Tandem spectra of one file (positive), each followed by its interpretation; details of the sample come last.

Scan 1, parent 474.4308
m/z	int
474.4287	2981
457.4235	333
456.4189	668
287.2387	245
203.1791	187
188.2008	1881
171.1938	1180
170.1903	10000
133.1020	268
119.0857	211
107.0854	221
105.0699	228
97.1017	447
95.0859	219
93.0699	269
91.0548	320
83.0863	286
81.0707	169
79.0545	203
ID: Formula C31H55NO2 ([M+H]+), rings plus double bonds: 5. No structure assigned. RT = 1121 s.
Peaks: 97.1017 C7H13+; 170.1903 C11H24N+; 188.2008 C11H26NO+; 456.4189 C31H54NO+ loss of H2O; 474.4287 precursor

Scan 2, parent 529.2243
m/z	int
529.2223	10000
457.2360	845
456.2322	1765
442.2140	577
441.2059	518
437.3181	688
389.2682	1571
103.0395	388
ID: Unassigned. RT = 1124 s

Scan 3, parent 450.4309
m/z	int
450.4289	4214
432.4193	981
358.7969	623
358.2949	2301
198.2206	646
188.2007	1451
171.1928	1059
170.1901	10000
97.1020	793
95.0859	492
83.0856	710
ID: Ion formula probably C29H56NO2+. (p = 0.75). RT = 1126 s.
Peaks: 83.0856 C6H11+; 95.0859 C7H11+; 97.1020 C7H13+; 170.1901 C11H24N+; 188.2007 C11H26NO+; 432.4193 C29H54NO+ loss of H2O; 450.4289 precursor

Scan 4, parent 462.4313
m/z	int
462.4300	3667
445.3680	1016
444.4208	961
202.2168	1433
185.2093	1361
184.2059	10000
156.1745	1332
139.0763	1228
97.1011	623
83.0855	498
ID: Ion formula probably C30H56NO2+. (p = 0.89). RT = 1129 s.
Peaks: 83.0855 C6H11+; 97.1011 C7H13+; 139.0763 C8H11O2+; 156.1745 C10H22N+; 184.2059 C12H26N+; 202.2168 C12H28NO+; 444.4208 C30H54NO+ loss of H2O; 462.4300 precursor

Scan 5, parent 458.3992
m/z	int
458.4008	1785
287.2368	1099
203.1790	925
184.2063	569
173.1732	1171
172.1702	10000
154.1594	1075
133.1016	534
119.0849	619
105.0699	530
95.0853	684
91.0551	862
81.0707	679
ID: C30H52NO2+ fits the precursor and fragments; [M+H]+ of C30H51NO2. Structure not assigned. RT = 1130 s.
Peaks: 81.0707 C6H9+; 91.0551 C7H7+; 95.0853 C7H11+; 105.0699 C8H9+; 119.0849 C9H11+; 133.1016 C10H13+; 154.1594 C10H20N+; 172.1702 C10H22NO+; 184.2063 C12H26N+; 203.1790 C15H23+; 287.2368 C20H31O+; 458.4008 precursor

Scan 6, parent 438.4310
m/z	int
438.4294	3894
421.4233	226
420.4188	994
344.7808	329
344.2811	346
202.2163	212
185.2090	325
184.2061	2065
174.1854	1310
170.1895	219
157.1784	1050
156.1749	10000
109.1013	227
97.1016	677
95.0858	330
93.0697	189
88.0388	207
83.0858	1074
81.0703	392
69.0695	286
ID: The ion is C28H56NO2+. (p = 0.98). RT = 1146 s.
Peaks: 83.0858 C6H11+; 97.1016 C7H13+; 156.1749 C10H22N+; 174.1854 C10H24NO+; 184.2061 C12H26N+; 420.4188 C28H54NO+ loss of H2O; 438.4294 precursor

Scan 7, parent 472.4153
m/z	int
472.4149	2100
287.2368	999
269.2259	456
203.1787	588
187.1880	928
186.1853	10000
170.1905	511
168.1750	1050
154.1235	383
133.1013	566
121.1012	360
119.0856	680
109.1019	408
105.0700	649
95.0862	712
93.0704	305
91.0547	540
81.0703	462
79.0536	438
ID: Best formula C31H53NO2 as [M+H]+; not identified further. RT = 1159 s.
Peaks: 79.0536 C6H7+; 81.0703 C6H9+; 91.0547 C7H7+; 95.0862 C7H11+; 105.0700 C8H9+; 109.1019 C8H13+; 119.0856 C9H11+; 133.1013 C10H13+; 168.1750 C11H22N+; 170.1905 C11H24N+; 186.1853 C11H24NO+; 269.2259 C20H29+; 287.2368 C20H31O+; 472.4149 precursor

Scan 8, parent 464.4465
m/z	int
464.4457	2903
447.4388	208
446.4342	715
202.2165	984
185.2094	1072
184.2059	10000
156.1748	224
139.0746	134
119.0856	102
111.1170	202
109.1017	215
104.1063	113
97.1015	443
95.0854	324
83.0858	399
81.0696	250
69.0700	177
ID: Ion formula probably C30H58NO2+. (p = 0.53). RT = 1161 s.
Peaks: 97.1015 C7H13+; 184.2059 C12H26N+; 202.2165 C12H28NO+; 464.4457 precursor

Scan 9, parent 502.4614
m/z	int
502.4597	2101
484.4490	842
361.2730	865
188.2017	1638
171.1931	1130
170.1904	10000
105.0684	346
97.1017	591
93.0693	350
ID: Ion formula probably C33H60NO2+. (p = 0.62). RT = 1170 s.
Peaks: 97.1017 C7H13+; 170.1904 C11H24N+; 188.2017 C11H26NO+; 502.4597 precursor

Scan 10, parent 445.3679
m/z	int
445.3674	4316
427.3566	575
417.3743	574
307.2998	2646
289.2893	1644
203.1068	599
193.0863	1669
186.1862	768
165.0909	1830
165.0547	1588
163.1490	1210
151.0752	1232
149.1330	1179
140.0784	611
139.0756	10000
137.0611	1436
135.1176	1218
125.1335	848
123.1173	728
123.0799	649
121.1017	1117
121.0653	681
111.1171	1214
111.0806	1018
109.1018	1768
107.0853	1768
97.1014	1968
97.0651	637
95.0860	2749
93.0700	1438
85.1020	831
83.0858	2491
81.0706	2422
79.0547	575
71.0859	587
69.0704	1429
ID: The ion is C29H49O3+. (p = 0.94). RT = 1174 s.
Peaks: 69.0704 C5H9+; 71.0859 C5H11+; 79.0547 C6H7+; 81.0706 C6H9+; 83.0858 C6H11+; 85.1020 C6H13+; 93.0700 C7H9+; 95.0860 C7H11+; 97.0651 C6H9O+; 97.1014 C7H13+; 107.0853 C8H11+; 109.1018 C8H13+; 111.0806 C7H11O+; 111.1171 C8H15+; 121.0653 C8H9O+; 121.1017 C9H13+; 123.0799 C8H11O+; 123.1173 C9H15+; 125.1335 C9H17+; 135.1176 C10H15+; 139.0756 C8H11O2+; 149.1330 C11H17+; 151.0752 C9H11O2+; 163.1490 C12H19+; 165.0547 C9H9O3+; 165.0909 C10H13O2+; 193.0863 C11H13O3+; 203.1068 C13H15O2+; 289.2893 C21H37+; 307.2998 C21H39O+; 417.3743 C28H49O2+ loss of CO; 427.3566 C29H47O2+ loss of H2O; 445.3674 precursor

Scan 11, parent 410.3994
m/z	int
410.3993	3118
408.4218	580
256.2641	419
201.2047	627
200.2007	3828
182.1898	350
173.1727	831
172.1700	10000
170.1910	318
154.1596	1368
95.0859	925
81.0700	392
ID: Best formula C26H51NO2 as [M+H]+; not identified further. RT = 1174 s.
Peaks: 95.0859 C7H11+; 154.1596 C10H20N+; 172.1700 C10H22NO+; 200.2007 C12H26NO+; 256.2641 C16H34NO+; 410.3993 precursor

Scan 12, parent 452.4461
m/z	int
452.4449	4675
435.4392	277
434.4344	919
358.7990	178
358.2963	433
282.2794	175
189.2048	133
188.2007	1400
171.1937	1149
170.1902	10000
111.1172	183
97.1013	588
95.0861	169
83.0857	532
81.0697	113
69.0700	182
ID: Ion formula probably C29H58NO2+. (p = 0.73). RT = 1180 s.
Peaks: 83.0857 C6H11+; 97.1013 C7H13+; 170.1902 C11H24N+; 188.2007 C11H26NO+; 452.4449 precursor

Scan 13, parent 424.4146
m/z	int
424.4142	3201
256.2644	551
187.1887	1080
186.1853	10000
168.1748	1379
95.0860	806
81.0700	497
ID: The ion is C27H54NO2+. (p = 0.99). RT = 1202 s.
Peaks: 81.0700 C6H9+; 95.0860 C7H11+; 168.1748 C11H22N+; 186.1853 C11H24NO+; 256.2644 C16H34NO+; 424.4142 precursor

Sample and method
Organism or sample type: Orbicella faveolata
Instrument: impact II
Preparation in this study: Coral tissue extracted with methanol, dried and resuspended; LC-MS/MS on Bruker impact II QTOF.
Time: Winter
Setting: Sand
Health: healthy (SCTLD absent)
Material: coral tissue extract
Treatment: amoxicillin
Dataset: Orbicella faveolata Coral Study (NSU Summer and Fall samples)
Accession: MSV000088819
